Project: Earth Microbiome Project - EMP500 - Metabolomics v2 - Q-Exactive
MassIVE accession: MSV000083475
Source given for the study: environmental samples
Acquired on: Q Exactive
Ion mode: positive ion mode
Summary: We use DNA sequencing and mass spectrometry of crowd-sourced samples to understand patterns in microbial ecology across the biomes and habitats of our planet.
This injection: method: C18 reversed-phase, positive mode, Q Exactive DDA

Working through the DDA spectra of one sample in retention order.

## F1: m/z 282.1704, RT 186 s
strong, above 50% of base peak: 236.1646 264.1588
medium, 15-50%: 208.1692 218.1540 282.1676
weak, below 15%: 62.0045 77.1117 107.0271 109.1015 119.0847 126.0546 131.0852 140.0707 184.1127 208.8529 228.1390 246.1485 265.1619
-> C15H24NO4+; most likely C15H23NO4 as [M+H]+. No structure assigned. Estimated probability 0.84.
Fragment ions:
  109.1015 = C8H13+ (loss of C7H11NO4)
  119.0847 = C9H11+ (loss of C6H13NO4)
  126.0546 = C6H8NO2+ (loss of C9H16O2)
  140.0707 = C7H10NO2+ (loss of C8H14O2)
  184.1127 = C13H14N+ (loss of C2H10O4)
  208.1692 = C13H22NO+ (loss of C2H2O3)
  218.1540 = C14H20NO+ (loss of CH2O2 + H2O)
  228.1390 = C15H18NO+ (loss of 3 H2O)
  236.1646 = C14H22NO2+ (loss of CH2O2)
  246.1485 = C15H20NO2+ (loss of 2 H2O)
  264.1588 = C15H22NO3+ (loss of H2O)
  282.1676 = C15H24NO4+ (precursor)
Ranked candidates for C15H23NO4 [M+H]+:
  8% Myxofacycline C, CC(C)CCCCC(=O)c1cc(CCCC(=O)O)no1
  7% CCC1C(=O)NC(C=O)(C(O)C2C=CCCC2)C1(C)O
  6% Dainic Acid A, CC(C)=CCC=C(C)C1CNC(C(=O)O)C1CC(=O)O
  4% CC12OC(=O)C1(CC1CCCCC1)NC(=O)C2CCO (in silico)
  4% CC=CCCCCC(O)C12NC(=O)C(C)C1(C)OC2=O
  71% something else

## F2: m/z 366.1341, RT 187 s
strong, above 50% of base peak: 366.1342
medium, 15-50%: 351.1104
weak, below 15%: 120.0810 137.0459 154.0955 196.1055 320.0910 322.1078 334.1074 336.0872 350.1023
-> Composition C21H20NO5+; not identified further. Estimated probability 1.00.
Fragment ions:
  120.0810 = C8H10N+
  322.1078 = C19H16NO4+ (loss of C2H4O)
  334.1074 = C20H16NO4+ (loss of CH4O)
  336.0872 = C19H14NO5+ (loss of C2H6)
  350.1023 = C20H16NO5+ (loss of CH4)
  351.1104 = C20H17NO5+•
  366.1342 = C21H20NO5+ (precursor)

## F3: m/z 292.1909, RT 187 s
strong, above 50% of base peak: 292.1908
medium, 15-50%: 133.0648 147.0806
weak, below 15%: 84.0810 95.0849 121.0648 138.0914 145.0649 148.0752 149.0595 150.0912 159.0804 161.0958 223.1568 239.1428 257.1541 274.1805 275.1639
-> C17H26NO3+; most likely C17H25NO3 as [M+H]+. No structure assigned. Estimated probability 0.74.
Fragment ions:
  84.0810 = C5H10N+
  95.0849 = C7H11+ (loss of C10H15NO3)
  121.0648 = C8H9O+ (loss of C9H17NO2)
  133.0648 = C9H9O+ (loss of C8H17NO2)
  138.0914 = C8H12NO+ (loss of C9H14O2)
  145.0649 = C10H9O+ (loss of C7H17NO2)
  147.0806 = C10H11O+ (loss of C7H15NO2)
  148.0752 = C9H10NO+ (loss of C8H16O2)
  149.0595 = C9H9O2+ (loss of C8H17NO)
  150.0912 = C9H12NO+ (loss of C8H14O2)
  159.0804 = C11H11O+ (loss of C6H15NO2)
  161.0958 = C11H13O+ (loss of C6H13NO2)
  239.1428 = C17H19O+ (loss of 2 H2O + NH3)
  257.1541 = C17H21O2+ (loss of H2O + NH3)
  274.1805 = C17H24NO2+ (loss of H2O)
  275.1639 = C17H23O3+ (loss of NH3)
  292.1908 = C17H26NO3+ (precursor)

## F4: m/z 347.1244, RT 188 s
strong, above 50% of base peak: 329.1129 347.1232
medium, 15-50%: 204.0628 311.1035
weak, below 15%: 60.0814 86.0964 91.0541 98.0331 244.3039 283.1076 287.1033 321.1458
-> Best ion formula, uncertain: C17H19N2O6+. Estimated probability 0.60.
Fragment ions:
  86.0964 = C5H12N+
  91.0541 = C7H7+
  283.1076 = C16H15N2O3+ (loss of CH2O2 + H2O)
  287.1033 = C15H15N2O4+ (loss of C2H4O2)
  311.1035 = C17H15N2O4+ (loss of 2 H2O)
  329.1129 = C17H17N2O5+ (loss of H2O)
  347.1232 = C17H19N2O6+ (precursor)

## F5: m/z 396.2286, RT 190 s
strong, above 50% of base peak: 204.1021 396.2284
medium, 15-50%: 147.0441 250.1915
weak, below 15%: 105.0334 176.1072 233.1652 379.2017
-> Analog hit: Dicoumaroyl Spermidine | O=C(C=Cc1ccc(O)cc1)NCCCCNCCCNC(=O)C=Cc1ccc(O)cc1 | [M+H]+ | delta -42.0106 | -C2H2O. Likely C23H29N3O3, observed as [M+H]+. The link is tentative.
Fragment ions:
  105.0334 = C7H5O+
  147.0441 = C9H7O2+
  204.1021 = C12H14NO2+ (loss of C11H16N2O)
  233.1652 = C14H21N2O+ (loss of C9H9NO2)
  250.1915 = C14H24N3O+ (loss of C9H6O2)
  379.2017 = C23H27N2O3+ (loss of NH3)
  396.2284 = C23H30N3O3+ (precursor)

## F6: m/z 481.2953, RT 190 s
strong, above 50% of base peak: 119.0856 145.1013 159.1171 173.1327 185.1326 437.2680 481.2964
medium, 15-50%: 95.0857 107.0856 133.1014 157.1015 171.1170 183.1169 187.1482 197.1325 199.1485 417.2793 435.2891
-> Formula only (level 4): ion C30H41O5+; adduct uncertain.
Fragment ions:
  95.0857 = C7H11+
  107.0856 = C8H11+
  119.0856 = C9H11+
  157.1015 = C12H13+
  159.1171 = C12H15+
  171.1170 = C13H15+
  173.1327 = C13H17+
  183.1169 = C14H15+
  185.1326 = C14H17+
  187.1482 = C14H19+
  197.1325 = C15H17+
  199.1485 = C15H19+
  417.2793 = C29H37O2+ (loss of CH2O2 + H2O)
  435.2891 = C29H39O3+ (loss of CH2O2)
  437.2680 = C28H37O4+ (loss of C2H4O)
  481.2964 = C30H41O5+ (precursor)

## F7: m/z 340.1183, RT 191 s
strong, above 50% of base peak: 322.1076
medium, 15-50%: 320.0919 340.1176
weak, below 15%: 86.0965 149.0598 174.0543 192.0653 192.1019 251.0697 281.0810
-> C19H18NO5+; most likely C19H17NO5 as [M+H]+. No structure assigned. Estimated probability 0.94.
Fragment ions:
  149.0598 = C9H9O2+ (loss of C10H9NO3)
  174.0543 = C10H8NO2+ (loss of C9H10O3)
  251.0697 = C16H11O3+ (loss of C3H7NO2)
  281.0810 = C17H13O4+ (loss of C2H5NO)
  322.1076 = C19H16NO4+ (loss of H2O)
  340.1176 = C19H18NO5+ (precursor)
Ranked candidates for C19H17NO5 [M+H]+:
  25% OC1c2ccc3c(c2CN2CCc4cc5c(cc4C12)OCO5)OCO3
  4% OC12c3cc4c(cc3CCN1CCc1cc3c(cc12)OCO3)OCO4 (in silico)
  71% something else

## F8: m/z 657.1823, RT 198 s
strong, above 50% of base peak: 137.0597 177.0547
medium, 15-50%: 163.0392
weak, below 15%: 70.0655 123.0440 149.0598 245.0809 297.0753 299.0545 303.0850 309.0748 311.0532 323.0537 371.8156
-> Composition C32H33O15+; not identified further. Estimated probability 0.96.
Fragment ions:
  123.0440 = C7H7O2+
  137.0597 = C8H9O2+
  149.0598 = C9H9O2+
  163.0392 = C9H7O3+
  177.0547 = C10H9O3+
  297.0753 = C17H13O5+
  299.0545 = C16H11O6+

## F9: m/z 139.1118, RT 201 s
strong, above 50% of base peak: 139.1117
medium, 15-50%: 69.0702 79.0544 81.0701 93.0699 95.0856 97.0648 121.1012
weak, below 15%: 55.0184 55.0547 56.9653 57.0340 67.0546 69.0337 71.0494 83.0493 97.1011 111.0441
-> Level 3: related to the [M+H-2H2O]+ ion of 10-Hydroxydecanoic acid, O=C(O)CCCCCCCCCO, with -CH2 (-14.0157 Da). That gives C9H15O+. Treat the relationship as a lead only.
Fragment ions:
  55.0184 = C3H3O+ (loss of C6H12)
  55.0547 = C4H7+ (loss of C5H8O)
  57.0340 = C3H5O+ (loss of C6H10)
  67.0546 = C5H7+ (loss of C4H8O)
  69.0337 = C4H5O+ (loss of C5H10)
  69.0702 = C5H9+ (loss of C4H6O)
  71.0494 = C4H7O+ (loss of C5H8)
  79.0544 = C6H7+ (loss of C3H8O)
  81.0701 = C6H9+ (loss of C3H6O)
  83.0493 = C5H7O+ (loss of C4H8)
  93.0699 = C7H9+ (loss of C2H6O)
  95.0856 = C7H11+ (loss of C2H4O)
  97.0648 = C6H9O+ (loss of C3H6)
  97.1011 = C7H13+ (loss of C2H2O)
  139.1117 = C9H15O+ (precursor)

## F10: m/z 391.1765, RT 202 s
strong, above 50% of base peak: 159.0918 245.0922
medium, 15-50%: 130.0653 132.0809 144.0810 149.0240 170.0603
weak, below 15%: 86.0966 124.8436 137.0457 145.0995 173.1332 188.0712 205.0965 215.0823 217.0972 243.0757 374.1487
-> H-trp-trp-oh, C22H22N4O3, [M+H]+, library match (level 2). SMILES NC(Cc1c[nH]c2ccccc12)C(=O)NC(Cc1c[nH]c2ccccc12)C(=O)O Isomers are not excluded. (Carboxylic acids and derivatives).
Fragment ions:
  86.0966 = C5H12N+
  130.0653 = C9H8N+ indolylmethyl (quinolinium)
  132.0809 = C9H10N+ (piece *Cc1c[nH]c2ccccc12)
  144.0810 = C10H10N+
  149.0240 = C8H5O3+
  159.0918 = C10H11N2+ tryptophan immonium
  170.0603 = C11H8NO+
  188.0712 = C11H10NO2+ (piece *C(Cc1c[nH]c2ccccc12)C(=O)O)
  205.0965 = C11H13N2O2+ (piece *NC(Cc1c[nH]c2ccccc12)C(=O)O)
  215.0823 = C12H11N2O2+ (loss of C10H12N2O)
  217.0972 = C12H13N2O2+ (loss of C10H10N2O)
  243.0757 = C13H11N2O3+ (loss of C9H12N2)
  245.0922 = C13H13N2O3+ (loss of C9H10N2)

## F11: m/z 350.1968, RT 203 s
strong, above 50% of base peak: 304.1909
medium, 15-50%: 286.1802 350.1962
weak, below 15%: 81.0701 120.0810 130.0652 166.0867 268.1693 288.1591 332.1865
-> C19H28NO5+; most likely C19H27NO5 as [M+H]+. No structure assigned. Class: Carboxylic acids and derivatives. Estimated probability 0.91.
Fragment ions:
  120.0810 = C8H10N+
  268.1693 = C18H22NO+ (loss of CH6O4)
  286.1802 = C18H24NO2+ (loss of CH2O2 + H2O)
  304.1909 = C18H26NO3+ (loss of CH2O2)
  350.1962 = C19H28NO5+ (precursor)

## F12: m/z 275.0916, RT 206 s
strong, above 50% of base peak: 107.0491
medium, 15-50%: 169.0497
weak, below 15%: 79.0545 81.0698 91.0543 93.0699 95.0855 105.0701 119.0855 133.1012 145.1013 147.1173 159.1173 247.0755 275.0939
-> C15H15O5+; most likely C15H14O5 as [M+H]+. No structure assigned. Estimated probability 0.92.
Fragment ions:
  91.0543 = C7H7+ (loss of C8H8O5)
  107.0491 = C7H7O+ (loss of C8H8O4)
  169.0497 = C8H9O4+ (loss of C7H6O)
  275.0939 = C15H15O5+ (precursor)
Ranked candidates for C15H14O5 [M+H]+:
  30% phloretin, O=C(CCc1ccc(O)cc1)c1c(O)cc(O)cc1O
  70% something else

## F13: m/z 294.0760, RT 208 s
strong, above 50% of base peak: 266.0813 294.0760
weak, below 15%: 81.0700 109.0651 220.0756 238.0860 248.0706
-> Composition C17H12NO4+; not identified further. Estimated probability 0.99.
Fragment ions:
  238.0860 = C15H12NO2+ (loss of C2O2)
  248.0706 = C16H10NO2+ (loss of CH2O2)
  266.0813 = C16H12NO3+ (loss of CO)
  294.0760 = C17H12NO4+ (precursor)

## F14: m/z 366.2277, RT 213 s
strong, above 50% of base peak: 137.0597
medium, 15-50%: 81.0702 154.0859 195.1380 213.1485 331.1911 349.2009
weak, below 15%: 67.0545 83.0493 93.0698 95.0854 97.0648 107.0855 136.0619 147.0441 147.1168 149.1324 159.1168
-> C20H32NO5+; most likely C20H28O5 as [M+NH4]+. No structure assigned. Estimated probability 0.78.
Fragment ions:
  67.0545 = C5H7+
  81.0702 = C6H9+
  83.0493 = C5H7O+
  93.0698 = C7H9+
  95.0854 = C7H11+
  97.0648 = C6H9O+
  107.0855 = C8H11+
  137.0597 = C8H9O2+
  147.0441 = C9H7O2+
  149.1324 = C11H17+
  154.0859 = C8H12NO2+
  159.1168 = C12H15+
  195.1380 = C12H19O2+ (loss of C8H13NO3)
  213.1485 = C12H21O3+ (loss of C8H11NO2)
  331.1911 = C20H27O4+ (loss of H2O + NH3)
  349.2009 = C20H29O5+ (loss of NH3)

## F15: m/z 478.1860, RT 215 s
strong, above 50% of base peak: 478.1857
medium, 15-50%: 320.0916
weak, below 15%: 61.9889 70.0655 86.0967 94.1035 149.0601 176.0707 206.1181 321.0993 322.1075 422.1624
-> Ion C27H28NO7+; neutral C27H27NO7, RDBE 15; structure open.
Fragment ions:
  86.0967 = C5H12N+
  149.0601 = C9H9O2+
  176.0707 = C10H10NO2+
  320.0916 = C19H14NO4+ (loss of C8H14O3)
  321.0993 = C19H15NO4+•
  322.1075 = C19H16NO4+ (loss of C8H12O3)
  478.1857 = C27H28NO7+ (precursor)

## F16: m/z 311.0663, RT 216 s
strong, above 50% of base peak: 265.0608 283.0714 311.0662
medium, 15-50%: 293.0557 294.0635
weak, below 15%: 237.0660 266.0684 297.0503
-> C16H11N2O5+; most likely C16H10N2O5 as [M+H]+. No structure assigned. Estimated probability 0.84.
Fragment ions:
  237.0660 = C14H9N2O2+ (loss of C2H2O3)
  265.0608 = C15H9N2O3+ (loss of CH2O2)
  266.0684 = C15H10N2O3+•
  283.0714 = C15H11N2O4+ (loss of CO)
  293.0557 = C16H9N2O4+ (loss of H2O)
  294.0635 = C16H10N2O4+•
  297.0503 = C15H9N2O5+ (loss of CH2)
  311.0662 = C16H11N2O5+ (precursor)

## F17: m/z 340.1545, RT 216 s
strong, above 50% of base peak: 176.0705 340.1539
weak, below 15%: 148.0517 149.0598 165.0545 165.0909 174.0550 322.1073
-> C20H22NO4+; most likely C20H21NO4 as [M+H]+. No structure assigned. Estimated probability 0.89.
Fragment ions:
  149.0598 = C9H9O2+ (loss of C11H13NO2)
  174.0550 = C10H8NO2+ (loss of C10H14O2)
  176.0705 = C10H10NO2+ (loss of C10H12O2)
  340.1539 = C20H22NO4+ (precursor)
Ranked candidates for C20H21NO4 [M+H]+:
  26% Canadine, COc1ccc2c(c1OC)CN1CCc3cc4c(cc3C1C2)OCO4
  74% something else

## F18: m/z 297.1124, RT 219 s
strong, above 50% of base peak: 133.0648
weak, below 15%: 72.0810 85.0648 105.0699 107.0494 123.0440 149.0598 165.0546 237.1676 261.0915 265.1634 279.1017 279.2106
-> Level 3: related to the [M+H-H2O]+ ion of Enterolactone, O=C1OCC(Cc2cccc(O)c2)C1Cc1cccc(O)c1, with +O (+15.9949 Da). That gives C18H17O4+. The link is tentative.
Fragment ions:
  105.0699 = C8H9+ (loss of C10H8O4)
  107.0494 = C7H7O+ (loss of C11H10O3)
  123.0440 = C7H7O2+ (loss of C11H10O2)
  133.0648 = C9H9O+ (loss of C9H8O3)
  149.0598 = C9H9O2+ (loss of C9H8O2)
  165.0546 = C9H9O3+ (loss of C9H8O)
  261.0915 = C18H13O2+ (loss of 2 H2O)
  279.1017 = C18H15O3+ (loss of H2O)

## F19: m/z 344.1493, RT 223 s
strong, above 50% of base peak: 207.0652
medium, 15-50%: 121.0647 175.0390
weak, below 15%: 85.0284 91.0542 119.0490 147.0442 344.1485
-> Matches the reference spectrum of N-trans-Sinapoyltyramine. Formula C19H21NO5, ion [M+H]+, structure COc1cc(C=CC(=O)NCCc2ccc(O)cc2)cc(OC)c1O. Compound class: Phenylpropanoids and polyketides / Cinnamic acids and derivatives.
Fragment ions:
  91.0542 = C7H7+ benzyl/tropylium
  119.0490 = C8H7O+
  121.0647 = C8H9O+ (piece *CCc1ccc(O)cc1)
  147.0442 = C9H7O2+ coumaroyl acylium
  175.0390 = C10H7O3+ (loss of C9H15NO2)
  207.0652 = C11H11O4+ (piece *C(=O)C=Cc1cc(OC)c(O)c(OC)c1)
  344.1485 = C19H22NO5+ (precursor)

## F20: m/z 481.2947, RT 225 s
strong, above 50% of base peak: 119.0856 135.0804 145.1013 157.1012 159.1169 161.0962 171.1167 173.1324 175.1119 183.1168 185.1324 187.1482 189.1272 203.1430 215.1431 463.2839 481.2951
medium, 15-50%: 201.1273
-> Composition C30H41O5+; not identified further. Another ion of the same compound would help confirm this. Estimated probability 0.91.
Fragment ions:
  119.0856 = C9H11+
  135.0804 = C9H11O+
  157.1012 = C12H13+
  159.1169 = C12H15+
  161.0962 = C11H13O+
  171.1167 = C13H15+
  173.1324 = C13H17+
  175.1119 = C12H15O+
  183.1168 = C14H15+
  185.1324 = C14H17+
  187.1482 = C14H19+
  189.1272 = C13H17O+
  201.1273 = C14H17O+
  203.1430 = C14H19O+
  215.1431 = C15H19O+
  463.2839 = C30H39O4+ (loss of H2O)
  481.2951 = C30H41O5+ (precursor)

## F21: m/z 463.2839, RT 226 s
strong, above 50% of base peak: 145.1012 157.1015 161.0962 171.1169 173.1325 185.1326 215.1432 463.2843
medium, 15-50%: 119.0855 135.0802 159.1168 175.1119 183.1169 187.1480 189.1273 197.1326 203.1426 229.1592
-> Best ion formula, uncertain: C30H39O4+. Estimated probability 0.61.
Fragment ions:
  119.0855 = C9H11+
  135.0802 = C9H11O+
  157.1015 = C12H13+
  159.1168 = C12H15+
  161.0962 = C11H13O+
  171.1169 = C13H15+
  173.1325 = C13H17+
  175.1119 = C12H15O+
  183.1169 = C14H15+
  185.1326 = C14H17+
  187.1480 = C14H19+
  189.1273 = C13H17O+
  197.1326 = C15H17+
  203.1426 = C14H19O+
  215.1432 = C15H19O+
  229.1592 = C16H21O+
  463.2843 = C30H39O4+ (precursor)

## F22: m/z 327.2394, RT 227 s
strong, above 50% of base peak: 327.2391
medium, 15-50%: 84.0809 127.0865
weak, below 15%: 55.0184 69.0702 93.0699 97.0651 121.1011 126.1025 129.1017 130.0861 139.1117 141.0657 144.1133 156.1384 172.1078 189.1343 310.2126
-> C16H31N4O3+; most likely C16H30N4O3 as [M+H]+. No structure assigned. Estimated probability 0.97.
Fragment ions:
  55.0184 = C3H3O+
  69.0702 = C5H9+
  84.0809 = C5H10N+
  93.0699 = C7H9+
  97.0651 = C6H9O+
  126.1025 = C6H12N3+
  127.0865 = C6H11N2O+
  129.1017 = C6H13N2O+ (loss of C10H18N2O2)
  130.0861 = C6H12NO2+ (loss of C10H19N3O)
  139.1117 = C9H15O+ (loss of C7H16N4O2)
  141.0657 = C6H9N2O2+ (loss of C10H22N2O)
  144.1133 = C6H14N3O+ (loss of C10H17NO2)
  156.1384 = C9H18NO+ (loss of C7H13N3O2)
  172.1078 = C7H14N3O2+ (loss of C9H17NO)
  189.1343 = C7H17N4O2+ (loss of C9H14O)
  310.2126 = C16H28N3O3+ (loss of NH3)
  327.2391 = C16H31N4O3+ (precursor)

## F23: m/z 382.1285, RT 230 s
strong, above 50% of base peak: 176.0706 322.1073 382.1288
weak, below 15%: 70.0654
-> Composition C21H20NO6+; not identified further. Estimated probability 0.97.
Fragment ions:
  70.0654 = C4H8N+
  176.0706 = C10H10NO2+
  322.1073 = C19H16NO4+ (loss of C2H4O2)
  382.1288 = C21H20NO6+ (precursor)

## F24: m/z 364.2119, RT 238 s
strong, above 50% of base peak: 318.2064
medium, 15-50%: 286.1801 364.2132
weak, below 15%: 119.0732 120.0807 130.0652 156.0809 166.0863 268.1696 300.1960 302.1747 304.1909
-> C20H30NO5+; most likely C20H29NO5 as [M+H]+. No structure assigned. Class: Carboxylic acids and derivatives. Estimated probability 0.98.
Fragment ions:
  120.0807 = C8H10N+
  268.1696 = C18H22NO+ (loss of C2H8O4)
  286.1801 = C18H24NO2+ (loss of C2H6O3)
  304.1909 = C18H26NO3+ (loss of C2H4O2)
  318.2064 = C19H28NO3+ (loss of CH2O2)
  364.2132 = C20H30NO5+ (precursor)

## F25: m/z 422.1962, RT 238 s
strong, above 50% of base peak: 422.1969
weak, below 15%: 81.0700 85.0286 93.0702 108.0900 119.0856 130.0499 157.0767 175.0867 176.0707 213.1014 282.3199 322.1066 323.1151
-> Formula only (level 4): C25H27NO5, [M+H]+.
Fragment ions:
  81.0700 = C6H9+
  85.0286 = C4H5O2+
  93.0702 = C7H9+
  119.0856 = C9H11+
  130.0499 = C5H8NO3+
  176.0707 = C10H10NO2+
  322.1066 = C19H16NO4+ (loss of C6H12O)
  323.1151 = C19H17NO4+•
  422.1969 = C25H28NO5+ (precursor)

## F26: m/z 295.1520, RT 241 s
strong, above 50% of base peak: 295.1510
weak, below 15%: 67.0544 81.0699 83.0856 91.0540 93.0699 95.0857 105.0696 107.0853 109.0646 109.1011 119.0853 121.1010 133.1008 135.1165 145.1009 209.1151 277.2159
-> Composition C14H24NaO5+; not identified further. Another ion of the same compound would help confirm this. Estimated probability 0.92.
Fragment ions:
  67.0544 = C5H7+
  81.0699 = C6H9+
  83.0856 = C6H11+
  91.0540 = C7H7+
  93.0699 = C7H9+
  95.0857 = C7H11+
  105.0696 = C8H9+ (loss of C6H15NaO5)
  107.0853 = C8H11+ (loss of C6H13NaO5)
  109.0646 = C7H9O+ (loss of C7H15NaO4)
  109.1011 = C8H13+ (loss of C6H11NaO5)
  119.0853 = C9H11+ (loss of C5H13NaO5)
  209.1151 = C10H18NaO3+ (loss of C4H6O2)
  295.1510 = C14H24NaO5+ (precursor)

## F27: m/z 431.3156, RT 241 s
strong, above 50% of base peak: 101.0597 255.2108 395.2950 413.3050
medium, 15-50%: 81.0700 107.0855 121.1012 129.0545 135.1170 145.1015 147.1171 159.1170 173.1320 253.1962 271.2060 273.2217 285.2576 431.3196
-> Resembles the [M+H-H2O]+ spectrum of Tigogenin (CC1CCC2(OC1)OC1CC3C4CCC5CC(O)CCC5(C)C4CCC3(C)C1C2C, m/z 399.3258); the precursor differs by +O2. Ion formula C27H43O4+. Treat the relationship as a lead only.
Fragment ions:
  81.0700 = C6H9+
  101.0597 = C5H9O2+
  107.0855 = C8H11+
  129.0545 = C6H9O3+
  159.1170 = C12H15+
  173.1320 = C13H17+
  255.2108 = C19H27+ (loss of C8H16O4)
  285.2576 = C21H33+ (loss of C6H10O4)
  413.3050 = C27H41O3+ (loss of H2O)
  431.3196 = C27H43O4+ (precursor)

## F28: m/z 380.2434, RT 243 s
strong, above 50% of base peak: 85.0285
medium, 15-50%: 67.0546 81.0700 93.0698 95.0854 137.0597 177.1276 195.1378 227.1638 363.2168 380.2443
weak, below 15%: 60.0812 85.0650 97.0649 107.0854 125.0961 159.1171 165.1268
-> acylcarnitine; CAR 14:4;O; C21H33NO5; [M+H]+. Only the carbons, unsaturation and extra oxygens of the chain are known.
Fragment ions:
  60.0812 = C3H10N+
  67.0546 = C5H7+
  81.0700 = C6H9+
  85.0285 = C4H5O2+
  85.0650 = C5H9O+
  93.0698 = C7H9+
  95.0854 = C7H11+
  97.0649 = C6H9O+
  107.0854 = C8H11+
  125.0961 = C8H13O+
  137.0597 = C8H9O2+
  159.1171 = C12H15+
  165.1268 = C11H17O+
  177.1276 = C12H17O+
  195.1378 = C12H19O2+ (loss of C9H15NO3)
  227.1638 = C13H23O3+ (loss of C8H11NO2)
  363.2168 = C21H31O5+ (loss of NH3)
  380.2443 = C21H34NO5+ (precursor)

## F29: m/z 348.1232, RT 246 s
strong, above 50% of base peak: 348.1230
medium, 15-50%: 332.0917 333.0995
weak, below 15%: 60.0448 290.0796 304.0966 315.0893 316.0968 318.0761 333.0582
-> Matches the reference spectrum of Chelerythrine. Formula C21H18NO4, ion [M]+, structure COc1ccc2c(c[n+](C)c3c4cc5c(cc4ccc23)OCO5)c1OC. Belongs to Benzophenanthridine alkaloids.
Fragment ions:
  304.0966 = C19H14NO3+ (loss of C2H4O)
  315.0893 = C20H13NO3+•
  316.0968 = C20H14NO3+ (loss of CH4O)
  318.0761 = C19H12NO4+ (loss of C2H6)
  332.0917 = C20H14NO4+ (loss of CH4)
  333.0995 = C20H15NO4+•
  348.1230 = C21H18NO4+ (precursor)
